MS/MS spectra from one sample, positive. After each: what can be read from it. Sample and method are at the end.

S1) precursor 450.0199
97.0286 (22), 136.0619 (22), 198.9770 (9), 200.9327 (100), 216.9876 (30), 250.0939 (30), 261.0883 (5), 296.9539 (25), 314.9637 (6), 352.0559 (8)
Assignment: Adenosine 5'-diphosphate, C10H15N5O10P2, [M+Na]+, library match (level 2). SMILES Nc1ncnc2c1ncn2C1OC(COP(=O)(O)OP(=O)(O)O)C(O)C1O. Retention 48 s.
Peak formulas, by exact mass: 97.0286 = C5H5O2+ | 136.0619 = C5H6N5+ protonated adenine | 198.9770 = C5H5NaO5P+ | 216.9876 = C5H7NaO6P+

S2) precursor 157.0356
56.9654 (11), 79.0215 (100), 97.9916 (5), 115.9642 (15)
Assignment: The ion is C4H13O2S2+. Estimated probability 0.99. Retention 329 s.
Peak formulas, by exact mass: 79.0215 = C2H7OS+ (C2H6OS lost)

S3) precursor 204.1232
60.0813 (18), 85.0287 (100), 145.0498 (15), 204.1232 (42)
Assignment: The ion is C9H18NO4+. Estimated probability 1.00. Retention 41 s.
Peak formulas, by exact mass: 60.0813 = C3H10N+ | 85.0287 = C4H5O2+ | 145.0498 = C6H9O4+ (C3H9N lost) | 204.1232 = precursor

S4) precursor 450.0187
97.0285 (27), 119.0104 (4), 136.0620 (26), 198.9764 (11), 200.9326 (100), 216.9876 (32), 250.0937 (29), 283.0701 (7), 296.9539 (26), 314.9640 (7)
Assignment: [M+Na]+, C10H15N5O10P2, Nc1ncnc2c1ncn2C1OC(COP(=O)(O)OP(=O)(O)O)C(O)C1O, Adenosine 5'-diphosphate [level 2]. Retention 70 s.
Peak formulas, by exact mass: 97.0285 = C5H5O2+ | 119.0104 = C5H4NaO2+ | 136.0620 = C5H6N5+ protonated adenine | 198.9764 = C5H5NaO5P+ | 216.9876 = C5H7NaO6P+

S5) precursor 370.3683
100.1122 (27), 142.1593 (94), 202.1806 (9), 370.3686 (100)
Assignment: Likely formula C23H47NO2 ([M+H]+, ion C23H48NO2+). Likely class: Fatty Acyls. Estimated probability 0.99. Retention 640 s.
Peak formulas, by exact mass: 100.1122 = C6H14N+ | 142.1593 = C9H20N+ | 202.1806 = C11H24NO2+ | 370.3686 = precursor
Chance of each structure for C23H47NO2 [M+H]+: 0.15 CCCCCCCCCCCCOC(=O)CCN(CCCC)CCCC (in silico) | 0.85 none of these

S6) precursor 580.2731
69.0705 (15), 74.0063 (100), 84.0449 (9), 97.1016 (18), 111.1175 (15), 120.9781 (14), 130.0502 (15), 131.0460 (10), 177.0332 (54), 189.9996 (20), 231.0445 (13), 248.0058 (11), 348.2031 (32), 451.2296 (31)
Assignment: Likely formula C25H45N3O8S2 ([M+H]+, ion C25H46N3O8S2+). Estimated probability 0.98. Retention 635 s.
Peak formulas, by exact mass: 69.0705 = C5H9+ | 74.0063 = C2H4NS+ | 84.0449 = C4H6NO+ | 97.1016 = C7H13+ | 111.1175 = C8H15+ | 120.9781 = C3H5OS2+ | 130.0502 = C5H8NO3+ | 131.0460 = C4H7N2O3+ | 189.9996 = C6H8NO2S2+ | 248.0058 = C8H10NO4S2+ | 451.2296 = C20H39N2O5S2+
Chance of each structure for C25H45N3O8S2 [M+H]+: 0.19 CCCCCCCCCCCCOC(=O)CCSSCC(NC(=O)CCC(N)C(=O)O)C(=O)NCC(=O)O (in silico) | 0.81 none of these

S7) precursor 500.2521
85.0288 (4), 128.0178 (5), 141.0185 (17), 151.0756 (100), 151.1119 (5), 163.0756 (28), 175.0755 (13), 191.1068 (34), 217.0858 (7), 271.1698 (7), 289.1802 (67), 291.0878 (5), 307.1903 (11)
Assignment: Likely formula C24H34O10 ([M+NH4]+, ion C24H38NO10+). Estimated probability 0.98. Retention 479 s.
Peak formulas, by exact mass: 85.0288 = C4H5O2+ | 141.0185 = C6H5O4+ | 151.0756 = C9H11O2+ | 151.1119 = C10H15O+ | 163.0756 = C10H11O2+ | 175.0755 = C11H11O2+ | 191.1068 = C12H15O2+ | 217.0858 = C13H13O3+ | 271.1698 = C18H23O2+ | 289.1802 = C18H25O3+ | 307.1903 = C18H27O4+

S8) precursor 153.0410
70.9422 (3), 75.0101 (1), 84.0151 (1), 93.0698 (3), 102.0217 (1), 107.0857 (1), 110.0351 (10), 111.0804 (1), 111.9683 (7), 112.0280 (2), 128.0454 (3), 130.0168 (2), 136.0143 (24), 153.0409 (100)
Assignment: Likely formula C5H4N4O2 ([M+H]+, ion C5H5N4O2+). Estimated probability 0.92. Retention 68 s.
Peak formulas, by exact mass: 110.0351 = C4H4N3O+ (HNCO lost) | 153.0409 = precursor
Chance of each structure for C5H4N4O2 [M+H]+: 0.34 Oxypurinol, O=c1nc2[nH][nH]cc-2c(=O)[nH]1 | 0.66 none of these

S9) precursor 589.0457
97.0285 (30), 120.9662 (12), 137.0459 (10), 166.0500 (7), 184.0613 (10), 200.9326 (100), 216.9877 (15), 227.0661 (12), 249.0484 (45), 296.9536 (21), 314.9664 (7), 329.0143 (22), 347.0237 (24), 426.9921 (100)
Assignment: Putatively Uridine diphosphate glucose (C15H24N2O17P2, [M+Na]+): O=c1ccn(C2OC(COP(=O)(O)OP(=O)(O)OC3OC(CO)C(O)C(O)C3O)C(O)C2O)c(=O)[nH]1 No standard was run, so an isomer is possible. Retention 57 s.
Peak formulas, by exact mass: 97.0285 = C5H5O2+ | 166.0500 = C8H8NO3+ | 184.0613 = C8H10NO4+ | 216.9877 = C5H7NaO6P+ | 227.0661 = C9H11N2O5+ | 426.9921 = C9H14N2NaO12P2+

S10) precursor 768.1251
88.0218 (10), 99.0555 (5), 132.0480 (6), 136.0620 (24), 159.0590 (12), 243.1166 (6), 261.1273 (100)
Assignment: [M+H]+ of Coenzyme a (C21H36N7O16P3S); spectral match. CC(C)(COP(=O)(O)OP(=O)(O)OCC1OC(n2cnc3c(N)ncnc32)C(O)C1OP(=O)(O)O)C(O)C(=O)NCCC(=O)NCCS No standard was run, so an isomer is possible. Retention 45 s.
Peak formulas, by exact mass: 88.0218 = C3H6NS+ | 99.0555 = C4H7N2O+ | 132.0480 = C5H10NOS+ | 136.0620 = C5H6N5+ protonated adenine | 159.0590 = C6H11N2OS+

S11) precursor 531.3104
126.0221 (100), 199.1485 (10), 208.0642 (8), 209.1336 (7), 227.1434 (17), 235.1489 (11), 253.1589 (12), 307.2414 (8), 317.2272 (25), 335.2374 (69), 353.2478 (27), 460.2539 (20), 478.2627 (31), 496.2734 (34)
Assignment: Ion formula probably C26H47N2O7S+. Estimated probability 0.67. Retention 505 s.
Peak formulas, by exact mass: 126.0221 = C2H8NO3S+ | 199.1485 = C15H19+ | 208.0642 = C7H14NO4S+ | 209.1336 = C16H17+ | 227.1434 = C16H19O+ | 235.1489 = C18H19+ | 460.2539 = C26H38NO4S+ (H9NO3 lost) | 478.2627 = C26H40NO5S+ (2 H2O + NH3 lost) | 496.2734 = C26H42NO6S+ (H2O + NH3 lost)
Chance of each structure for C26H43NO7S [M+NH4]+: 0.14 CC(CCC(=O)NCCS(=O)(=O)O)C1CCC2C3C(=O)C(O)C4CC(O)CCC4(C)C3CCC12C (in silico) | 0.86 none of these

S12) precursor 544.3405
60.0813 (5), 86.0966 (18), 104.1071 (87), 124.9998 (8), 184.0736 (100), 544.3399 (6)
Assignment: Lipid: LPC 20:4 (C28H50NO7P, [M+H]+). Double-bond position and branching are not determined. Retention 647 s.
Peak formulas, by exact mass: 60.0813 = C3H10N+ | 86.0966 = C5H12N+ | 104.1071 = C5H14NO+ | 124.9998 = C2H6O4P+ | 184.0736 = C5H15NO4P+ | 544.3399 = precursor

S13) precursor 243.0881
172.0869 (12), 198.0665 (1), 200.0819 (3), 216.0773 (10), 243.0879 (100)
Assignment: C12H10N4O2, seen as [M+H]+; assigned to lumichrome, Cc1cc2nc3[nH]c(=O)[nH]c(=O)c3nc2cc1C. Estimated probability 0.95. Retention 353 s.
Peak formulas, by exact mass: 172.0869 = C10H10N3+ (C2HNO2 lost) | 198.0665 = C11H8N3O+ (CH3NO lost) | 200.0819 = C11H10N3O+ (HNCO lost) | 216.0773 = C11H10N3O2+ (HCN lost) | 243.0879 = precursor
Chance of each structure for C12H10N4O2 [M+H]+: 0.95 lumichrome, Cc1cc2nc3[nH]c(=O)[nH]c(=O)c3nc2cc1C | 0.05 none of these

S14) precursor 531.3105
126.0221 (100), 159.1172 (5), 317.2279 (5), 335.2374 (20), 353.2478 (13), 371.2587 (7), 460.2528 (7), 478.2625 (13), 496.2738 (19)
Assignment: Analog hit: taurohyocholic acid | CC(CCC(=O)NCCS(=O)(=O)O)C1CCC2C3C(O)C(O)C4CC(O)CCC4(C)C3CCC12C | [M+NH4]+ | delta -2.0157 | -H2. Formula C26H43NO7S, [M+NH4]+. The link is tentative. Retention 526 s.
Peak formulas, by exact mass: 126.0221 = C2H8NO3S+ | 159.1172 = C12H15+ | 317.2279 = C24H29+

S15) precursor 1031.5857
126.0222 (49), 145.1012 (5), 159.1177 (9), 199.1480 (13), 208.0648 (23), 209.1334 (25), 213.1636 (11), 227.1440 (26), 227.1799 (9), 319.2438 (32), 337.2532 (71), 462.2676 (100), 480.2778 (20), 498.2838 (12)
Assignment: The ion is C52H91N2O14S2+. Estimated probability 1.00. Retention 558 s.
Peak formulas, by exact mass: 126.0222 = C2H8NO3S+ | 145.1012 = C11H13+ | 159.1177 = C12H15+ | 199.1480 = C15H19+ | 208.0648 = C7H14NO4S+ | 209.1334 = C16H17+ | 213.1636 = C16H21+ | 227.1440 = C16H19O+ | 227.1799 = C17H23+ | 462.2676 = C26H40NO4S+
Chance of each structure for C26H45NO7S [2M+H]+: 0.30 Taurocholic acid, CC(CCC(=O)NCCS(=O)(=O)O)C1CCC2C3C(O)CC4CC(O)CCC4(C)C3CC(O)C12C | 0.70 none of these

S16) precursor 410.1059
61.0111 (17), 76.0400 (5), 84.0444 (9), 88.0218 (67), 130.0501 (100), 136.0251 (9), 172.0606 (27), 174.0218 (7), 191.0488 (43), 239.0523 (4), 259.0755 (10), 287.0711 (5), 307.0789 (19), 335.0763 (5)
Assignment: Likely formula C14H23N3O7S2 ([M+H]+, ion C14H24N3O7S2+). Estimated probability 0.99. Retention 212 s.
Peak formulas, by exact mass: 61.0111 = C2H5S+ | 76.0400 = C2H6NO2+ | 84.0444 = C4H6NO+ | 88.0218 = C3H6NS+ | 130.0501 = C5H8NO3+ | 172.0606 = C7H10NO4+ | 174.0218 = C6H8NO3S+ | 239.0523 = C7H15N2O3S2+ | 259.0755 = C10H15N2O4S+ | 287.0711 = C11H15N2O5S+ | 307.0789 = C11H19N2O4S2+
Chance of each structure for C14H23N3O7S2 [M+H]+: 0.21 CSCSCC(NC(=O)CCC(NC(C)=O)C(=O)O)C(=O)NCC(=O)O (in silico) | 0.08 CSCSCC(NC(=O)C(CCC(=O)O)NC(C)=O)C(=O)NCC(=O)O | 0.71 none of these

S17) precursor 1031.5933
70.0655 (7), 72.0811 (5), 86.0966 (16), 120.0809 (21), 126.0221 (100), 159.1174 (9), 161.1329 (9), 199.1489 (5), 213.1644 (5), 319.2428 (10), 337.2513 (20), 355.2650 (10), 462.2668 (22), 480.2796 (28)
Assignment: The ion is C52H91N2O14S2+. Estimated probability 0.99. Retention 483 s.
Peak formulas, by exact mass: 70.0655 = C4H8N+ | 72.0811 = C4H10N+ | 86.0966 = C5H12N+ | 120.0809 = C8H10N+ | 126.0221 = C2H8NO3S+ | 159.1174 = C12H15+ | 161.1329 = C12H17+ | 199.1489 = C15H19+ | 213.1644 = C16H21+ | 337.2513 = C16H37N2O3S+ | 355.2650 = C24H35O2+ | 462.2668 = C26H40NO4S+
Chance of each structure for C26H45NO7S [2M+H]+: 0.30 taurohyocholic acid, CC(CCC(=O)NCCS(=O)(=O)O)C1CCC2C3C(O)C(O)C4CC(O)CCC4(C)C3CCC12C | 0.70 none of these

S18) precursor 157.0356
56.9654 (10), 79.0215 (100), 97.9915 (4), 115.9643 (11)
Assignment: The ion is C4H13O2S2+. Estimated probability 0.99. Retention 308 s.
Peak formulas, by exact mass: 79.0215 = C2H7OS+ (C2H6OS lost)

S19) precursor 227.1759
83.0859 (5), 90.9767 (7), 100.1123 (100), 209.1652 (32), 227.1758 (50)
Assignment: The ion is C12H23N2O2+. Estimated probability 1.00. Retention 143 s.
Peak formulas, by exact mass: 83.0859 = C6H11+ | 100.1123 = C6H14N+ | 209.1652 = C12H21N2O+ (H2O lost) | 227.1758 = precursor

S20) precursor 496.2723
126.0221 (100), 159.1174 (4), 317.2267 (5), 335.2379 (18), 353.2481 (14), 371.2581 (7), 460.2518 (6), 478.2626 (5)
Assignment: Likely formula C26H41NO6S ([M+H]+, ion C26H42NO6S+). Likely class: Steroids and steroid derivatives. Estimated probability 0.83. Retention 515 s.
Peak formulas, by exact mass: 126.0221 = C2H8NO3S+ | 159.1174 = C12H15+ | 317.2267 = C24H29+ | 335.2379 = C24H31O+ | 353.2481 = C24H33O2+ | 371.2581 = C24H35O3+ | 460.2518 = C26H38NO4S+ (2 H2O lost) | 478.2626 = C26H40NO5S+ (H2O lost)

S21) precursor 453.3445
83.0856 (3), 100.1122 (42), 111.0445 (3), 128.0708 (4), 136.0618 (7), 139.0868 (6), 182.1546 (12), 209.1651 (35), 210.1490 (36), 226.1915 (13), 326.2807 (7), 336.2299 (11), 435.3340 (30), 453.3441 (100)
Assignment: The ion is C24H45N4O4+. Likely class: Lactams. Estimated probability 1.00. Retention 328 s.
Peak formulas, by exact mass: 83.0856 = C6H11+ | 100.1122 = C6H14N+ | 111.0445 = C6H7O2+ | 128.0708 = C6H10NO2+ | 139.0868 = C7H11N2O+ | 182.1546 = C11H20NO+ | 209.1651 = C12H21N2O+ | 210.1490 = C12H20NO2+ | 226.1915 = C12H24N3O+ | 326.2807 = C18H36N3O2+ | 435.3340 = C24H43N4O3+ (H2O lost) | 453.3441 = precursor

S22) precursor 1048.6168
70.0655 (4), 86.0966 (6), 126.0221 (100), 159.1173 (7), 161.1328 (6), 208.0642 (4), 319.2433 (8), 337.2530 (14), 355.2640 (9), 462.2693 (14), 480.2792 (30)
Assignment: The ion is C52H94N3O14S2+. Another ion of the same compound would help confirm this. Estimated probability 0.95. Retention 499 s.
Peak formulas, by exact mass: 70.0655 = C4H8N+ | 86.0966 = C5H12N+ | 126.0221 = C2H8NO3S+ | 159.1173 = C12H15+ | 161.1328 = C12H17+ | 208.0642 = C7H14NO4S+ | 319.2433 = C24H31+ | 355.2640 = C24H35O2+

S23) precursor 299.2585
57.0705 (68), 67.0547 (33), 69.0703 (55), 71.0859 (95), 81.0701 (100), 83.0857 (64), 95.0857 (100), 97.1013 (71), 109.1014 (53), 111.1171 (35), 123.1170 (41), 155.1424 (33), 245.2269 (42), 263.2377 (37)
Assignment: The ion is C18H35O3+. Likely class: Fatty Acyls. Estimated probability 1.00. Retention 648 s.
Peak formulas, by exact mass: 57.0705 = C4H9+ | 67.0547 = C5H7+ | 69.0703 = C5H9+ | 71.0859 = C5H11+ | 81.0701 = C6H9+ | 83.0857 = C6H11+ | 95.0857 = C7H11+ | 97.1013 = C7H13+ | 109.1014 = C8H13+ | 111.1171 = C8H15+ | 123.1170 = C9H15+ | 155.1424 = C10H19O+ | 245.2269 = C18H29+ (3 H2O lost) | 263.2377 = C18H31O+ (2 H2O lost)

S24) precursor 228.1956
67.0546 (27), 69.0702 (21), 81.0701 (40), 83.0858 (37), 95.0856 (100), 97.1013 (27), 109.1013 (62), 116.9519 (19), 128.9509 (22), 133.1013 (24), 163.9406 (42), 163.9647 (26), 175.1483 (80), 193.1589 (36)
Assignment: The ion is C13H26NO2+. Estimated probability 1.00. Retention 522 s.
Peak formulas, by exact mass: 67.0546 = C5H7+ | 69.0702 = C5H9+ | 81.0701 = C6H9+ | 83.0858 = C6H11+ | 95.0856 = C7H11+ | 97.1013 = C7H13+ | 109.1013 = C8H13+ | 133.1013 = C10H13+ (C3H13NO2 lost) | 175.1483 = C13H19+ (2 H2O + NH3 lost) | 193.1589 = C13H21O+ (H2O + NH3 lost)

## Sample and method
Sample origin: Mus musculus
Mass spectrometer: Q Exactive
Preparation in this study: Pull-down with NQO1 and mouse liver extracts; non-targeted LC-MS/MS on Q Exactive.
Material: liver extract
Data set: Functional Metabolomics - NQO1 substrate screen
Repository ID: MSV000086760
